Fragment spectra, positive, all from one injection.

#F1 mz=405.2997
151.0745 100 C9H11O2+
152.0783 5
191.1058 20 C12H15O2+
205.1212 5 C13H17O2+
387.2884 16 C25H39O3+ (loss of H2O)
Annotation: Ion formula C25H41O4+; adduct and structure open. Class: Prenol lipids. (p = 1.00). Elutes at 5.9 min.

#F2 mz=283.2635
83.0856 14 C6H11+
85.0994 19 C6H13+
93.0686 13 C7H9+
95.0824 14
97.1010 31 C7H13+
111.0767 11
135.1172 16 C10H15+
153.1274 11 C10H17O+
163.1480 28
167.1391 19
177.1650 30
181.1580 26 C12H21O+
185.1518 19 C11H21O2+ (loss of C7H14)
191.1804 32
209.1868 13 C14H25O+ (loss of C4H10O)
223.2039 15 C15H27O+ (loss of C3H8O)
247.2415 100 C18H31+ (loss of 2 H2O)
248.2436 35
265.2520 99 C18H33O+ (loss of H2O)
266.2568 34
281.2492 33
283.2628 12 C18H35O2+ precursor
Annotation: Ion formula C18H35O2+; adduct and structure open. (p = 1.00). Elutes at 5.4 min.

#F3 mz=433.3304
133.0990 5 C10H13+
145.1000 5 C11H13+
147.1158 14 C11H15+
159.1159 5 C12H15+
161.1307 18 C12H17+
173.1317 7 C13H17+
255.2102 59 C19H27+
256.2121 10
271.2063 5
273.2203 100 C19H29O+
274.2229 12
357.2774 10 C24H37O2+ (loss of C3H8O2)
397.3090 4 C27H41O2+ (loss of 2 H2O)
415.3204 70 C27H43O3+ (loss of H2O)
416.3232 16
433.3308 92 C27H45O4+ precursor
Annotation: Ion formula C27H45O4+; adduct and structure open. (p = 1.00). Elutes at 5.3 min.

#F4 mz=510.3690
79.0521 5
95.0856 11 C7H11+
97.0993 4 C7H13+
105.0672 4
109.0990 7 C8H13+
111.1142 4
119.0820 9
121.0997 5 C9H13+
133.1016 6 C10H13+
135.1151 16 C10H15+
142.0240 78 C2H9NO4P+
147.1161 20 C11H15+
161.1307 18 C12H17+
175.1449 5
187.1408 5
205.1930 7
247.2440 7
369.3509 100 C27H45+
370.3535 22
371.3501 5
507.2670 4
Annotation: C29H52NO4P, [M+H]+: CC(C)CCCC(C)C1CCC2C3CC=C4CC(OP(=O)(O)OCCN)CCC4(C)C3CCC12C or an isomer (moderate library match). Elutes at 6.3 min.

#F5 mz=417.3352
83.0842 5 C6H11+
95.0814 6
111.1167 5 C8H15+
137.0591 100 C8H9O2+
138.0592 6
151.0733 11 C9H11O2+
161.1234 5
162.0694 6
165.0878 21
177.0925 11
179.1050 9 C11H15O2+
191.1057 7 C12H15O2+
203.1036 7 C13H15O2+
207.1005 16 C12H15O3+
209.0713 4
381.2710 5
399.2839 12
399.3214 6 C27H43O2+ (loss of H2O)
417.3333 34 C27H45O3+ precursor
Annotation: Ion formula C27H45O3+; adduct and structure open. (p = 0.95). Elutes at 5.6 min.

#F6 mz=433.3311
105.0688 4 C8H9+
145.1010 4 C11H13+
147.1165 8 C11H15+
159.1179 6
161.1310 9 C12H17+
173.1308 5 C13H17+
199.1500 5
255.2086 39 C19H27+
256.2148 6
273.2208 100 C19H29O+
274.2243 24
357.2781 10 C24H37O2+ (loss of C3H8O2)
397.3072 5 C27H41O2+ (loss of 2 H2O)
415.3185 66 C27H43O3+ (loss of H2O)
416.3263 13
417.3247 5
433.3295 91 C27H45O4+ precursor
Annotation: Ion formula C27H45O4+; adduct and structure open. (p = 1.00). Elutes at 5.3 min.

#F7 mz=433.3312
95.0844 5 C7H11+
107.0847 5 C8H11+
113.0597 7 C6H9O2+
131.0827 6
133.0985 5
135.1159 5 C10H15+
145.1023 9
147.1151 24 C11H15+
149.1311 6 C11H17+
159.1167 11 C12H15+
161.1302 27 C12H17+
171.1136 6
173.1316 14 C13H17+
255.2095 93 C19H27+
256.2140 16
273.2204 100 C19H29O+
274.2259 17
357.2785 13 C24H37O2+ (loss of C3H8O2)
397.3079 7 C27H41O2+ (loss of 2 H2O)
415.3197 60 C27H43O3+ (loss of H2O)
416.3232 13
433.3310 82 C27H45O4+ precursor
Annotation: Ion formula C27H45O4+; adduct and structure open. (p = 1.00). Elutes at 5.4 min.

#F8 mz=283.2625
81.0673 26
83.0843 37 C6H11+
85.0998 32 C6H13+
95.0849 25 C7H11+
97.0634 23 C6H9O+
97.0998 52 C7H13+
107.0837 19 C8H11+
109.0996 21 C8H13+
111.0796 19 C7H11O+
121.0994 31 C9H13+
125.0949 30 C8H13O+
135.1145 37 C10H15+
139.1114 27 C9H15O+
149.1321 39 C11H17+
153.1263 25 C10H17O+
163.1462 35
167.1429 27 C11H19O+
177.1629 30
181.1577 19 C12H21O+
195.1744 23 C13H23O+ (loss of C5H12O)
247.2410 100 C18H31+ (loss of 2 H2O)
265.2513 70 C18H33O+ (loss of H2O)
Annotation: Ion formula C18H35O2+; adduct and structure open. (p = 1.00). Elutes at 5.5 min.

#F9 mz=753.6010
81.0680 6 C6H9+
95.0838 7 C7H11+
109.0995 5 C8H13+
121.0994 9 C9H13+
133.0989 4 C10H13+
135.1152 16 C10H15+
149.1308 14 C11H17+
163.1470 11 C12H19+
177.1627 6 C13H21+
181.1219 4 C11H17O2+
195.1361 10 C12H19O2+
209.1513 6 C13H21O2+
249.1845 7 C16H25O2+
263.1989 7 C17H27O2+
323.2715 8 C24H35+
341.2830 13 C24H37O+
359.2931 100 C24H39O2+
360.2968 26
Annotation: Ion formula C48H81O6+; adduct and structure open. (p = 1.00). Elutes at 5.3 min.

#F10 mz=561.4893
81.0685 55 C6H9+
83.0845 62 C6H11+
95.0844 65 C7H11+
97.0994 73 C7H13+
107.0829 22
109.0993 43 C8H13+
111.1164 46 C8H15+
121.0999 23 C9H13+
123.1158 30 C9H15+
133.0998 23 C10H13+
135.1147 27 C10H15+
147.1158 31 C11H15+
149.1316 21 C11H17+
151.1101 25 C10H15O+
165.1266 26 C11H17O+
165.1642 21
179.1426 29 C12H19O+
245.2263 64 C18H29+
263.2353 100 C18H31O+
264.2414 23
559.3989 26
561.4889 89 C36H65O4+ precursor
Annotation: Ion formula C36H65O4+; adduct and structure open. Class: Fatty Acyls. (p = 1.00). Elutes at 6.5 min.

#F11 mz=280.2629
81.0683 16 C6H9+
83.0850 7 C6H11+
95.0847 13 C7H11+
97.0999 6 C7H13+
109.1003 10 C8H13+
121.0990 6 C9H13+
123.1161 9 C9H15+
137.1320 7 C10H17+
147.1156 6 C11H15+
151.1473 8 C11H19+
163.1469 6 C12H19+
165.1638 6 C12H21+
175.1471 6
179.1779 10 C13H23+
184.1687 7 C11H22NO+ (loss of C7H12)
198.1863 9
221.2259 6 C16H29+ (loss of C2H5NO)
245.2265 46 C18H29+ (loss of H2O + NH3)
246.2305 8
263.2360 86 C18H31O+ (loss of NH3)
264.2381 15
280.2640 100 C18H34NO+ precursor
Annotation: Ion formula C18H34NO+; adduct and structure open. (p = 1.00). Elutes at 5.9 min.

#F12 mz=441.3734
95.0845 22 C7H11+
109.0999 15 C8H13+
111.0792 14 C7H11O+
135.1164 17 C10H15+
161.1314 16 C12H17+
163.1476 19 C12H19+
165.0918 15
175.1490 15
177.1633 20 C13H21+
189.1640 17 C14H21+
201.1632 23 C15H21+
203.1774 31 C15H23+
207.1739 19
215.1782 16 C16H23+
219.1728 15 C15H23O+
221.1896 40 C15H25O+
229.1936 18 C17H25+
233.1895 24 C16H25O+
247.2061 25
423.3625 83 C30H47O+ (loss of H2O)
424.3641 23
441.3735 100 C30H49O2+ precursor
Annotation: [M+H]+ of C30H48O2. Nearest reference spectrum Soyaspongenol C, CC1(C)C=CC2(C)CCC3(C)C(=CCC4C5(C)CCC(O)C(C)(CO)C5CCC43C)C2C1; the fit is partial, so an isomer is as likely. Elutes at 5.6 min.

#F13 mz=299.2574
81.0704 28 C6H9+
83.0843 30 C6H11+
91.0563 22
93.0673 14
95.0851 100 C7H11+
97.0994 26 C7H13+
107.0838 15 C8H11+
109.0946 10
111.1170 15 C8H15+
123.1184 11
125.1317 11 C9H17+
133.0993 16 C10H13+
138.0969 9
153.1729 11
159.0051 10
165.1646 10
184.0956 9
240.2392 30
245.2236 22 C18H29+ (loss of 3 H2O)
246.2286 11
283.2665 17
284.2423 11
Annotation: Ion formula C18H35O3+; adduct and structure open. (p = 0.99). Elutes at 5.8 min.

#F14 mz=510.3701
83.0835 4
95.0849 5 C7H11+
109.1001 12 C8H13+
111.1149 5 C8H15+
119.0841 7 C9H11+
121.0992 8 C9H13+
123.1140 5
133.0982 8
135.1158 20 C10H15+
142.0247 100 C2H9NO4P+
147.1137 12
149.1332 7
161.1304 15 C12H17+
175.1464 7 C13H19+
189.1599 6
369.3510 73 C27H45+ (*C1CCC2(C)C(=CCC3C2CCC2(C)C(C(C)CCCC(C)C)CCC32)C1)
370.3557 11
Annotation: [M+H]+ of C29H52NO4P; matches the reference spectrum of CC(C)CCCC(C)C1CCC2C3CC=C4CC(OP(=O)(O)OCCN)CCC4(C)C3CCC12C. Elutes at 6.3 min.

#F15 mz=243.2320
83.0490 2 C5H7O+
83.0839 4 C6H11+
85.1001 13 C6H13+
89.0585 4
97.1008 2 C7H13+
99.1149 2 C7H15+
103.0755 3 C5H11O2+
111.1139 2
115.0759 2 C6H11O2+
117.0910 2 C6H13O2+
125.0947 2 C8H13O+
139.1120 2
167.1391 3
173.1546 4
177.1633 2 C13H21+ (loss of C2H10O2)
187.1732 4
205.1797 2
206.1781 3
206.2025 2
209.1864 3
223.2083 3
243.2312 100 C15H31O2+ precursor
Annotation: Ion formula C15H31O2+; adduct and structure open. (p = 0.97). Elutes at 6.4 min.
Chance of each structure for C15H30O2 [M+H]+: Methyl tetradecanoate, CCCCCCCCCCCCCC(=O)OC (0.46); other (0.54)

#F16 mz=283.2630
81.0686 14 C6H9+
83.0842 19 C6H11+
85.1002 19 C6H13+
95.0845 20 C7H11+
97.0996 23 C7H13+
111.0788 16 C7H11O+
135.1156 17 C10H15+
139.1108 17 C9H15O+
149.1319 19 C11H17+
153.1264 18 C10H17O+
163.1473 31
167.1423 28 C11H19O+
177.1635 27
181.1580 26 C12H21O+
191.1785 24
195.1746 21 C13H23O+ (loss of C5H12O)
209.1898 16 C14H25O+ (loss of C4H10O)
247.2414 100 C18H31+ (loss of 2 H2O)
248.2453 21
265.2526 94 C18H33O+ (loss of H2O)
266.2555 18
283.2638 16 C18H35O2+ precursor
Annotation: Ion formula C18H35O2+; adduct and structure open. (p = 1.00). Elutes at 5.5 min.

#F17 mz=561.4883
81.0690 43 C6H9+
83.0842 49 C6H11+
95.0843 59 C7H11+
97.1000 69 C7H13+
109.0999 38 C8H13+
111.1156 41 C8H15+
119.0861 21
121.1000 29 C9H13+
123.1163 26 C9H15+
133.0993 28 C10H13+
135.1159 21 C10H15+
147.1162 22 C11H15+
149.1322 20 C11H17+
161.1300 28 C12H17+
165.1268 20 C11H17O+
179.1418 23 C12H19O+
193.1578 21 C13H21O+
245.2261 86 C18H29+
263.2360 100 C18H31O+
264.2411 19
543.4764 20 C36H63O3+ (loss of H2O)
561.4866 74 C36H65O4+ precursor
Annotation: Ion formula C36H65O4+; adduct and structure open. (p = 1.00). Elutes at 6.5 min.

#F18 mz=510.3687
81.0688 10 C6H9+
83.0804 6
95.0824 10
105.0684 6 C8H9+
107.0817 6
109.0988 4
119.0819 6
123.1156 6 C9H15+
133.0967 5
135.1151 14 C10H15+
142.0251 100 C2H9NO4P+
143.0270 5
147.1153 6 C11H15+
159.1144 5 C12H15+
161.1355 4
163.1454 4
175.1503 9
190.1658 5
229.1898 6
369.3483 74 C27H45+
370.3546 9
Annotation: [M+H]+ of C29H52NO4P; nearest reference C1CC2C3CC=C4CC(OP(=O)(O)OCCN)CCC4(C)C3CCC2(C)C1C(C)CCCC(C)C, or a close isomer. Elutes at 6.3 min.

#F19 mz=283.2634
83.0846 37 C6H11+
85.1001 29 C6H13+
95.0843 26 C7H11+
97.1003 29 C7H13+
111.0798 17 C7H11O+
111.1155 16 C8H15+
121.0996 19 C9H13+
135.1163 25 C10H15+
139.1103 21 C9H15O+
149.1318 26 C11H17+
153.1257 23 C10H17O+
163.1480 32
167.1423 26 C11H19O+
177.1632 31
181.1584 29 C12H21O+
191.1797 22
195.1742 20 C13H23O+ (loss of C5H12O)
209.1891 16 C14H25O+ (loss of C4H10O)
247.2416 100 C18H31+ (loss of 2 H2O)
248.2461 16
265.2530 78 C18H33O+ (loss of H2O)
266.2567 21
Annotation: Ion formula C18H35O2+; adduct and structure open. Class: Fatty Acyls. (p = 1.00). Elutes at 5.5 min.

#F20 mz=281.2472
81.0681 41 C6H9+
83.0841 100 C6H11+
95.0846 68 C7H11+
97.0996 80 C7H13+
105.0686 26 C8H9+
107.0839 33 C8H11+
111.1157 53 C8H15+
121.0980 21
123.0794 22 C8H11O+
123.1156 48 C9H15+
133.0996 32 C10H13+
135.1144 21 C10H15+
149.1295 34
161.1327 28
163.1469 21 C12H19+
165.1246 45
175.1484 30
179.1402 23 C12H19O+
193.1571 23 C13H21O+ (loss of C5H12O)
245.2281 87
246.2302 41
263.2369 68 C18H31O+ (loss of H2O)
Annotation: Ion formula C18H33O2+; adduct and structure open. (p = 1.00). Elutes at 6.5 min.

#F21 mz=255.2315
109.0987 11
111.1122 8
139.1119 10 C9H15O+
163.1483 10
167.1402 35
173.1058 10
177.1643 19
186.1555 13
201.1733 11
213.1880 11
219.2101 100 C16H27+ (loss of 2 H2O)
220.2145 23
224.1233 9
233.1650 9
233.8963 14
237.2202 50 C16H29O+ (loss of H2O)
243.1201 11
247.1443 9
251.9022 9
252.1252 9
253.1157 9
255.2345 32
Annotation: Ion formula C16H31O2+; adduct and structure open. (p = 0.97). Elutes at 6.3 min.
Chance of each structure for C16H30O2 [M+H]+: 5-Dodecyldihydro-2(3H)-furanone, CCCCCCCCCCCCC1CCC(=O)O1 (0.07); 11-hexyl-oxacycloundecan-2-one, CCCCCCC1CCCCCCCCC(=O)O1 (0.04); other (0.89)

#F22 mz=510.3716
85.0990 8
93.0677 9
95.0829 16
97.0982 6
98.1036 9
107.0889 10
109.1009 24 C8H13+
123.1140 6
133.0999 6 C10H13+
135.1154 13 C10H15+
137.1304 7 C10H17+
142.0249 100 C2H9NO4P+
147.1160 21 C11H15+
149.1323 8 C11H17+
151.1444 7
161.1318 17 C12H17+
193.1969 6
215.1813 9
219.2132 8
247.2396 5 C18H31+
369.3494 86 C27H45+
370.3542 32
Annotation: Level 3: C29H52NO4P | [M+H]+ | CC(C)CCCC(C)C1CCC2C3CC=C4CC(OP(=O)(O)OCCN)CCC4(C)C3CCC12C or isomer. Elutes at 6.3 min.

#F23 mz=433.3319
147.1148 8 C11H15+
159.1165 6 C12H15+
161.1302 9 C12H17+
173.1303 6 C13H17+
255.2110 52 C19H27+
256.2142 5
273.2216 91 C19H29O+
274.2231 13
357.2790 19 C24H37O2+ (loss of C3H8O2)
358.2857 4
397.3120 5
415.3213 74 C27H43O3+ (loss of H2O)
416.3254 16
433.3315 100 C27H45O4+ precursor
Annotation: C27H45O4+; most likely C27H44O4 as [M+H]+. No structure assigned. (p = 0.96). Elutes at 5.4 min.

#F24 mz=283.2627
81.0673 23
83.0838 37 C6H11+
85.0987 18
95.0830 34
97.0615 17
97.0999 36 C7H13+
107.0839 22 C8H11+
109.0998 19 C8H13+
111.0798 20 C7H11O+
121.1002 27 C9H13+
125.0957 28 C8H13O+
129.0889 18 C7H13O2+
135.1162 34 C10H15+
139.1099 23 C9H15O+
149.1329 37
153.1252 21 C10H17O+
163.1468 56
191.1796 32
205.1923 17 C15H25+ (loss of C3H10O2)
247.2414 100 C18H31+ (loss of 2 H2O)
248.2434 18
265.2517 49 C18H33O+ (loss of H2O)
Annotation: Ion formula C18H35O2+; adduct and structure open. (p = 1.00). Elutes at 5.5 min.

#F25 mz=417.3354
81.0682 14 C6H9+
91.0527 13 C7H7+
93.0657 10
95.0844 9 C7H11+
105.0694 7 C8H9+
107.0838 10 C8H11+
109.1009 10 C8H13+
121.0997 12 C9H13+
133.0982 16
135.1176 7
137.1296 7
147.1146 11 C11H15+
149.1313 7 C11H17+
161.1328 21
175.1439 8
201.1608 9 C15H21+
205.1596 8
215.1744 10
237.1816 8 C15H25O2+
289.2141 9 C19H29O2+
399.3249 100 C27H43O2+ (loss of H2O)
400.3229 16
Annotation: Ion formula C27H45O3+; adduct and structure open. (p = 1.00). Elutes at 5.3 min.
Chance of each structure for C27H44O3 [M+H]+: Calcitriol, C=C1C(=CC=C2CCCC3(C)C2CCC3C(C)CCCC(C)(C)O)CC(O)CC1O (0.12); 3-hydroxy-5-cholestenoic acid, CC(CCCC(C)C1CCC2C3CC=C4CC(O)CCC4(C)C3CCC12C)C(=O)O (0.08); Secalciferol, C=C1CCC(O)CC1=CC=C1CCCC2(C)C1CCC2C(C)CCC(O)C(C)(C)O (0.06); C=C(C)C(CCC(C)C1CCC2C3CC=C4CC(O)CCC4(C)C3CCC12C)OO (0.03); other (0.71)

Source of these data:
Organism: Homo sapiens
Mass spectrometer: maXis
Clinical group: healthy
Method: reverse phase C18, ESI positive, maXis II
Extract: methanol-water (1:1)
Material: feces
Project: twin study
Accession: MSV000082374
